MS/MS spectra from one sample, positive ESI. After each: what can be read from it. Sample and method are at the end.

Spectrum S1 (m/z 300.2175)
peak 128.0707 I=100 C6H10NO2+;
peak 188.0919 I=46 C8H14NO4+;
peak 300.2173 I=45 precursor;
peak 142.0865 I=26 C7H12NO2+;
peak 254.2119 I=11 C15H28NO2+;
peak 100.0758 I=8 C5H10NO+;
peak 57.0704 I=4;
peak 71.0859 I=4;
peak 70.0655 I=1
Annotation: Ion C16H30NO4+, likely [M+H]+ of C16H29NO4; structure open. Observed at 7.6 min.
Chance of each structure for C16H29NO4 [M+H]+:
- 22% 4-(2-ethylhexoxy)-4-oxo-2-pyrrolidin-1-ylbutanoic acid, CCCCC(CC)COC(=O)CC(C(=O)O)N1CCCC1
- 8% CCCCC(CC)COC(=O)CCN1CCCC1C(=O)O (in silico)
- 70% something else

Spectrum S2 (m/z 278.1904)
peak 278.1908 I=100 precursor;
peak 233.1326 I=37 C18H17+;
peak 91.0544 I=27 C7H7+ benzyl/tropylium;
peak 105.0701 I=23 C8H9+;
peak 117.0700 I=21 C9H9+;
peak 191.0857 I=11 C15H11+;
peak 205.1009 I=7 C16H13+;
peak 84.0810 I=6 C5H10N+;
peak 155.0859 I=5 C12H11+;
peak 218.1095 I=3;
peak 178.0784 I=3;
peak 193.1010 I=2 C15H13+;
peak 129.0698 I=2 C10H9+;
peak 179.0849 I=2 C14H11+;
peak 58.0658 I=2 C3H8N+ dimethyliminium;
peak 148.9723 I=2;
peak 266.7849 I=2;
peak 204.0932 I=2
Annotation: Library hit: Amitriptyline; C20H23N; [M+H]+; c1cccc2c1CCc1ccccc1C2=CCCN(C)C. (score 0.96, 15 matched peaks). Observed at 7.7 min.

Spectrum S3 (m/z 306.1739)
peak 105.0006 I=100 C3H5O2S+;
peak 71.0859 I=59 C5H11+;
peak 177.0218 I=44 C6H9O4S+;
peak 57.0704 I=35 C4H9+;
peak 69.0703 I=33 C5H9+;
peak 111.1170 I=17 C8H15+;
peak 306.1737 I=14 precursor;
peak 194.0484 I=11 C6H12NO4S+;
peak 148.0428 I=8 C5H10NO2S+;
peak 113.1326 I=6 C8H17+;
peak 130.0323 I=6 C5H8NOS+;
peak 217.1260 I=6 C11H21O2S+;
peak 176.0378 I=6 C6H10NO3S+;
peak 260.1682 I=5 C13H26NO2S+;
peak 73.0287 I=5 C3H5O2+;
peak 289.1468 I=2;
peak 76.0218 I=2;
peak 85.0108 I=2
Annotation: Ion C14H28NO4S+, likely [M+H]+ of C14H27NO4S; structure open. Observed at 7.8 min.
Chance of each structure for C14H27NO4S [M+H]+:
- 18% CCCCC(CC)COC(=O)CCSCC(N)C(=O)O (in silico)
- 3% CC(C)CCCCCOC(=O)CCSCC(N)C(=O)O (in silico)
- 3% CCCCCCCCOC(=O)CCSCC(N)C(=O)O (in silico)
- 76% something else

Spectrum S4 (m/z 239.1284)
peak 105.0336 I=100 C7H5O+;
peak 163.0756 I=96 C10H11O2+;
peak 59.0497 I=85 C3H7O+;
peak 57.0341 I=4 C3H5O+;
peak 117.0912 I=3;
peak 89.0599 I=3;
peak 123.0442 I=2;
peak 91.0543 I=2
Annotation: Ion C13H19O4+, likely [M+H]+ of C13H18O4; structure open. Observed at 7.8 min.
Chance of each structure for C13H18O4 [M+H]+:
- 14% 2-[2-(2-methoxyethoxy)ethoxy]-1-phenylethanone, COCCOCCOCC(=O)c1ccccc1
- 9% 1-(2-hydroxypropoxy)propan-2-yl benzoate, CC(O)COCC(C)OC(=O)c1ccccc1
- 77% something else

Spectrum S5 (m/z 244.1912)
peak 226.1805 I=100 C13H24NO2+;
peak 180.1749 I=33 C12H22N+;
peak 208.1699 I=18 C13H22NO+;
peak 163.1483 I=16 C12H19+;
peak 81.0702 I=10 C6H9+;
peak 83.0858 I=8 C6H11+;
peak 95.0857 I=7 C7H11+;
peak 107.0856 I=7 C8H11+;
peak 97.1013 I=6 C7H13+;
peak 181.1588 I=6 C12H21O+;
peak 121.1014 I=6 C9H13+;
peak 173.1327 I=5 C13H17+;
peak 198.1853 I=5 C12H24NO+;
peak 93.0701 I=3;
peak 69.0703 I=3;
peak 55.0548 I=3;
peak 67.0547 I=3;
peak 124.1121 I=3
Annotation: Ion C13H26NO3+, likely [M+H]+ of C13H25NO3; structure open. Class: Fatty Acyls. Observed at 8.0 min.
Chance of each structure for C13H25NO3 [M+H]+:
- 21% 13-amino-13-oxotridecanoic acid, NC(=O)CCCCCCCCCCCC(=O)O (in silico)
- 79% something else

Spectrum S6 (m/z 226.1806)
peak 226.1805 I=100 precursor;
peak 180.1748 I=81 C12H22N+;
peak 163.1483 I=36 C12H19+;
peak 81.0701 I=29 C6H9+;
peak 208.1698 I=28;
peak 83.0858 I=27 C6H11+;
peak 95.0856 I=26 C7H11+;
peak 107.0856 I=22 C8H11+;
peak 121.1013 I=19 C9H13+;
peak 97.1013 I=18 C7H13+;
peak 93.0700 I=12 C7H9+;
peak 55.0548 I=12 C4H7+;
peak 181.1588 I=12 C12H21O+;
peak 69.0703 I=11 C5H9+;
peak 67.0547 I=11 C5H7+;
peak 198.1854 I=10;
peak 173.1328 I=10;
peak 124.1123 I=10 C8H14N+
Annotation: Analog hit: FA 13:1;O2 | [M+H-H2O]+ | delta -0.9840 | +HN -O. Ion formula C13H24NO2+. Reads as O replaced by NH (such as acid to amide). The formula is firmer than the structure. May be an in-source fragment of S5. Observed at 8.0 min.

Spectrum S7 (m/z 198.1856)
peak 198.1855 I=100 precursor;
peak 163.1484 I=75 C12H19+;
peak 83.0858 I=65 C6H11+;
peak 115.9643 I=62;
peak 181.1590 I=43 C12H21O+;
peak 97.1013 I=38 C7H13+;
peak 69.0703 I=31 C5H9+;
peak 81.0701 I=25 C6H9+;
peak 55.0548 I=25 C4H7+;
peak 107.0856 I=22 C8H11+;
peak 114.0916 I=21 C6H12NO+;
peak 100.0758 I=20 C5H10NO+;
peak 111.0808 I=17 C7H11O+;
peak 95.0858 I=17 C7H11+;
peak 57.0704 I=17 C4H9+;
peak 97.0651 I=16 C6H9O+;
peak 121.1012 I=16 C9H13+;
peak 125.0962 I=13 C8H13O+
Annotation: Composition C12H24NO+; not identified further. Observed at 8.0 min.

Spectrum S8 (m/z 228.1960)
peak 95.0856 I=100 C7H11+;
peak 175.1484 I=79 C13H19+;
peak 109.1014 I=68 C8H13+;
peak 81.0701 I=43 C6H9+;
peak 83.0857 I=43 C6H11+;
peak 193.1588 I=36 C13H21O+;
peak 97.1013 I=31 C7H13+;
peak 67.0547 I=26 C5H7+;
peak 133.1012 I=26 C10H13+;
peak 69.0702 I=21 C5H9+;
peak 228.1965 I=18 precursor;
peak 119.0856 I=16 C9H11+;
peak 93.0699 I=16 C7H9+;
peak 55.0548 I=15 C4H7+;
peak 111.0805 I=13 C7H11O+;
peak 151.1490 I=12 C11H19+;
peak 147.1169 I=12 C11H15+;
peak 107.0858 I=11 C8H11+
Annotation: Composition C13H26NO2+; not identified further. Class: Fatty Acyls. Observed at 8.5 min.

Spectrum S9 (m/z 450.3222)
peak 414.3008 I=100 C26H40NO3+;
peak 339.2684 I=51 C24H35O+;
peak 76.0396 I=48 C2H6NO2+;
peak 161.1326 I=36 C12H17+;
peak 321.2585 I=32 C24H33+;
peak 158.0814 I=30 C7H12NO3+;
peak 175.1486 I=29 C13H19+;
peak 81.0701 I=27 C6H9+;
peak 201.1640 I=23 C15H21+;
peak 135.1171 I=23 C10H15+;
peak 147.1170 I=18 C11H15+;
peak 215.1803 I=16 C16H23+;
peak 133.1012 I=14 C10H13+;
peak 107.0857 I=14 C8H11+;
peak 159.1174 I=13 C12H15+;
peak 149.1332 I=12 C11H17+;
peak 177.1284 I=12 C12H17O+;
peak 95.0859 I=12 C7H11+
Annotation: Putatively Glycoursodeoxycholic acid (C26H43NO5, [M+H]+): CC(CCC(=O)NCC(=O)O)C1CCC2C3C(O)CC4CC(O)CCC4(C)C3CCC12C. Observed at 8.7 min.

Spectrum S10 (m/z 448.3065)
peak 76.0396 I=100 C2H6NO2+;
peak 430.2953 I=50 C26H40NO4+;
peak 159.1171 I=30 C12H15+;
peak 337.2530 I=28 C24H33O+;
peak 355.2641 I=18 C24H35O2+;
peak 319.2423 I=17 C24H31+;
peak 412.2857 I=12 C26H38NO3+;
peak 199.1485 I=12 C15H19+;
peak 173.1326 I=12 C13H17+;
peak 147.1169 I=12 C11H15+;
peak 161.1328 I=11 C12H17+;
peak 158.0813 I=9 C7H12NO3+;
peak 105.0700 I=9 C8H9+;
peak 448.3052 I=8 precursor;
peak 95.0855 I=8 C7H11+;
peak 213.1638 I=7 C16H21+;
peak 185.1325 I=7 C14H17+;
peak 85.0650 I=7 C5H9O+
Annotation: Ion C26H42NO5+, likely [M+H]+ of C26H41NO5; structure open. Observed at 8.8 min.
Chance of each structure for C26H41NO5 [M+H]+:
- 18% 7-oxo-glycolithocholate, CC(CCC(=O)NCC(=O)O)C1CCC2C3C(=O)CC4CC(O)CCC4(C)C3CCC12C
- 3% CC(CCC(=O)NCC(=O)O)C1CCC2C3CC(=O)C4CC(O)CCC4(C)C3CCC12C (in silico)
- 79% something else

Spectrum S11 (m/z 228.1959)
peak 95.0856 I=100 C7H11+;
peak 175.1483 I=81 C13H19+;
peak 109.1013 I=72 C8H13+;
peak 81.0701 I=43 C6H9+;
peak 83.0858 I=41 C6H11+;
peak 193.1588 I=35 C13H21O+;
peak 67.0546 I=34 C5H7+;
peak 97.1013 I=33 C7H13+;
peak 133.1013 I=28 C10H13+;
peak 69.0703 I=25 C5H9+;
peak 119.0857 I=21 C9H11+;
peak 55.0548 I=18 C4H7+;
peak 228.1966 I=17 precursor;
peak 93.0701 I=14 C7H9+;
peak 151.1483 I=13 C11H19+;
peak 147.1170 I=13 C11H15+;
peak 211.1691 I=12 C13H23O2+;
peak 111.0806 I=12 C7H11O+
Annotation: Composition C13H26NO2+; not identified further. Class: Fatty Acyls. Observed at 8.9 min.

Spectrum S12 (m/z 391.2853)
peak 355.2639 I=100 C24H35O2+;
peak 159.1172 I=37 C12H15+;
peak 337.2534 I=34 C24H33O+;
peak 161.1326 I=21 C12H17+;
peak 149.0235 I=19 C8H5O3+;
peak 373.2735 I=16 C24H37O3+;
peak 173.1329 I=11 C13H17+;
peak 147.1171 I=10 C11H15+;
peak 213.1642 I=10 C16H21+;
peak 135.1168 I=10 C10H15+;
peak 81.0702 I=9 C6H9+;
peak 319.2433 I=9 C24H31+;
peak 199.1484 I=9 C15H19+;
peak 109.1014 I=9 C8H13+;
peak 133.1015 I=8 C10H13+;
peak 121.1013 I=8 C9H13+;
peak 185.1329 I=8 C14H17+;
peak 105.0701 I=7 C8H9+
Annotation: Composition C24H39O4+; not identified further. Observed at 9.2 min.

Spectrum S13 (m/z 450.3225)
peak 414.3010 I=100 C26H40NO3+;
peak 76.0396 I=31 C2H6NO2+;
peak 339.2684 I=26 C24H35O+;
peak 201.1640 I=25 C15H21+;
peak 158.0816 I=23 C7H12NO3+;
peak 321.2587 I=20 C24H33+;
peak 215.1800 I=12 C16H23+;
peak 189.1643 I=12 C14H21+;
peak 175.1483 I=12 C13H19+;
peak 149.1330 I=10 C11H17+;
peak 135.1168 I=10 C10H15+;
peak 147.1169 I=10 C11H15+;
peak 119.0860 I=8 C9H11+;
peak 81.0702 I=8 C6H9+;
peak 133.1015 I=8 C10H13+;
peak 95.0857 I=8 C7H11+;
peak 161.1330 I=7 C12H17+;
peak 238.1439 I=7 C13H20NO3+
Annotation: [M+H]+ of Glycoursodeoxycholic acid (C26H43NO5); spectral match. CC(CCC(=O)NCC(=O)O)C1CCC2C3C(O)CC4CC(O)CCC4(C)C3CCC12C. Observed at 9.7 min.

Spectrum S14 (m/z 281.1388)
peak 135.0806 I=100 C9H11O+;
peak 107.0856 I=46 C8H11+;
peak 69.0339 I=39 C4H5O+;
peak 85.0285 I=11 C4H5O2+;
peak 83.0494 I=11 C5H7O+;
peak 111.0441 I=9 C6H7O2+;
peak 61.0289 I=9 C2H5O2+;
peak 57.0340 I=9 C3H5O+;
peak 129.0547 I=8 C6H9O3+;
peak 147.0655 I=8 C6H11O4+;
peak 119.0857 I=7 C9H11+;
peak 81.0337 I=6 C5H5O+;
peak 91.0391 I=5 C3H7O3+;
peak 55.0548 I=3;
peak 99.0442 I=2;
peak 91.0547 I=2;
peak 73.0288 I=2;
peak 87.0444 I=2
Annotation: Composition C15H21O5+; not identified further. Observed at 10.3 min.
Chance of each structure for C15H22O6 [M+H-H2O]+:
- 27% Cc1ccc(C2OC(CO)C(O)C(C(O)CO)O2)cc1C
- 9% Cc1ccc(C2OCC(O)C(C(O)C(O)CO)O2)cc1C
- 7% Cc1ccc(C2OCC(O)C(C(O)C(O)CO)O2)c(C)c1
- 57% something else

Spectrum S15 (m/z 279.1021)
peak 223.0756 I=100 C15H11O2+;
peak 251.0706 I=63 C16H11O3+;
peak 167.0857 I=50 C13H11+;
peak 195.0806 I=42 C14H11O+;
peak 233.0600 I=21 C16H9O2+;
peak 179.0855 I=9 C14H11+;
peak 178.0778 I=6;
peak 205.0638 I=5;
peak 177.0702 I=4;
peak 279.0984 I=3;
peak 149.0235 I=3;
peak 234.1366 I=2;
peak 165.0710 I=2;
peak 251.0433 I=2;
peak 145.0288 I=2;
peak 105.0701 I=2;
peak 194.0727 I=1;
peak 95.0859 I=1
Annotation: Composition C18H15O3+; not identified further. Observed at 11.0 min.

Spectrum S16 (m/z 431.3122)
peak 145.0609 I=100 C5H9N2O3+;
peak 106.0500 I=56 C3H8NO3+;
peak 326.2696 I=29 C19H36NO3+;
peak 298.2746 I=28 C18H36NO2+;
peak 413.3029 I=21 C22H41N2O5+;
peak 280.2638 I=21 C18H34NO+;
peak 116.0344 I=17 C4H6NO3+;
peak 60.0449 I=16 C2H6NO+;
peak 395.2914 I=11 C22H39N2O4+;
peak 163.0714 I=8 C5H11N2O4+;
peak 97.1014 I=6 C7H13+;
peak 233.2272 I=6 C17H29+;
peak 187.0721 I=5 C7H11N2O4+;
peak 83.0861 I=4 C6H11+;
peak 251.2381 I=4 C17H31O+;
peak 88.0398 I=4 C3H6NO2+;
peak 81.0704 I=4;
peak 95.0861 I=3
Annotation: Ion C22H43N2O6+, likely [M+H]+ of C22H42N2O6; structure open. Observed at 11.1 min.
Chance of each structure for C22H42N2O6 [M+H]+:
- 30% N-3-hydroxy-13-methyl-hexadecanoyl glycyl-serine, CC(C)CCCCCCCCCCCC(O)CC(=O)NCC(=O)NC(CO)C(=O)O
- 3% CCCCCCCCCCCCCCC(O)CC(=O)NCC(=O)NC(CO)C(=O)O (in silico)
- 3% CCCC(C)CCCCCCCCCC(O)CC(=O)NCC(=O)NC(CO)C(=O)O
- 64% something else

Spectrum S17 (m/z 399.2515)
peak 199.0732 I=100 C6H16O5P+;
peak 57.0705 I=81 C4H9+;
peak 55.0548 I=42 C4H7+;
peak 299.1627 I=41 C12H28O6P+;
peak 83.0858 I=34 C6H11+;
peak 101.0963 I=32 C6H13O+;
peak 98.9843 I=18 H4O4P+;
peak 143.0108 I=17 C2H8O5P+;
peak 125.0000 I=9 C2H6O4P+;
peak 119.0857 I=8 C9H11+;
peak 59.0498 I=7 C3H7O+;
peak 399.2516 I=6 precursor;
peak 243.0994 I=3;
peak 225.0888 I=2;
peak 325.7058 I=2;
peak 125.8878 I=2;
peak 287.7816 I=2;
peak 317.8864 I=2
Annotation: C18H39O7P, seen as [M+H]+; assigned to Tri(butoxyethyl)phosphate, CCCCOCCOP(=O)(OCCOCCCC)OCCOCCCC. Observed at 11.1 min.
Chance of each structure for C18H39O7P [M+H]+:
- 97% Tri(butoxyethyl)phosphate, CCCCOCCOP(=O)(OCCOCCCC)OCCOCCCC
- 3% something else

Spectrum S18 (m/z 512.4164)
peak 89.0599 I=100 C4H9O2+;
peak 133.0861 I=70 C6H13O3+;
peak 327.2018 I=33 C14H31O8+;
peak 177.1125 I=11 C8H17O4+;
peak 221.1388 I=3;
peak 239.1490 I=3;
peak 283.1756 I=3;
peak 87.0442 I=2;
peak 91.8859 I=2;
peak 390.4411 I=1;
peak 130.0875 I=1;
peak 136.9776 I=1;
peak 175.2185 I=1;
peak 272.9215 I=1;
peak 291.2388 I=1;
peak 71.0858 I=1;
peak 265.1641 I=1;
peak 73.0652 I=1
Annotation: Ion C26H58NO8+, likely [M+NH4]+ of C26H54O8; structure open. Class: Organooxygen compounds. Observed at 11.4 min.
Chance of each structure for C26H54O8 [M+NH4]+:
- 30% Dodecylheptaglycol, CCCCCCCCCCCCOCCOCCOCCOCCOCCOCCOCCO
- 5% CCCCCCCCCCC(C)OCCOCCOCCOCCOCCOCCOCCO (in silico)
- 65% something else

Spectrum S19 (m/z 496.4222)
peak 89.0599 I=100;
peak 283.1756 I=96 C12H27O7+;
peak 133.0861 I=75;
peak 177.1123 I=20;
peak 496.4218 I=8 precursor;
peak 195.1231 I=6 C8H19O5+;
peak 90.0637 I=3;
peak 292.6918 I=3;
peak 163.9002 I=2;
peak 229.2432 I=2;
peak 91.8897 I=2;
peak 137.1097 I=2;
peak 93.9021 I=2
Annotation: Ion C26H58NO7+, likely [M+NH4]+ of C26H54O7; structure open. Observed at 11.4 min.
Chance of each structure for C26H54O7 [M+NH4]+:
- 30% 3,6,9,12,15,18-Hexaoxadotriacontan-1-ol, CCCCCCCCCCCCCCOCCOCCOCCOCCOCCOCCO
- 7% CCCCCCCCCCCCC(C)OCCOCCOCCOCCOCCOCCO (in silico)
- 63% something else

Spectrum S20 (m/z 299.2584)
peak 97.1013 I=100 C7H13+;
peak 83.0858 I=92 C6H11+;
peak 95.0856 I=90 C7H11+;
peak 69.0703 I=87 C5H9+;
peak 81.0701 I=81 C6H9+;
peak 299.2587 I=64 precursor;
peak 109.1013 I=58 C8H13+;
peak 111.1169 I=54 C8H15+;
peak 57.0705 I=49 C4H9+;
peak 123.1169 I=43 C9H15+;
peak 71.0859 I=40 C5H11+;
peak 67.0546 I=35 C5H7+;
peak 263.2373 I=32 C18H31O+;
peak 55.0548 I=32 C4H7+;
peak 85.0651 I=28 C5H9O+;
peak 245.2272 I=28 C18H29+;
peak 121.1013 I=25 C9H13+;
peak 149.1327 I=23 C11H17+
Annotation: Composition C18H35O3+; not identified further. Observed at 11.5 min.

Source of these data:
Sample origin: Bacteroides thetaiotaomicron
MS platform: Q Exactive
Preparation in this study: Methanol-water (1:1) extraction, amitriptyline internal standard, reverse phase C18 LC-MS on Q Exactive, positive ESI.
Dose: 10 uL
Time: 6 h
Medium: diluted BHI
Method: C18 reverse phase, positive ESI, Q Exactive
Setting: anaerobic
Treatment: none (BHI only)
Strain: VPI-5482
Material: culture supernatant
Extract: methanol-water (1:1)
Project: Bacteroides thetaiotaomicron
Tags: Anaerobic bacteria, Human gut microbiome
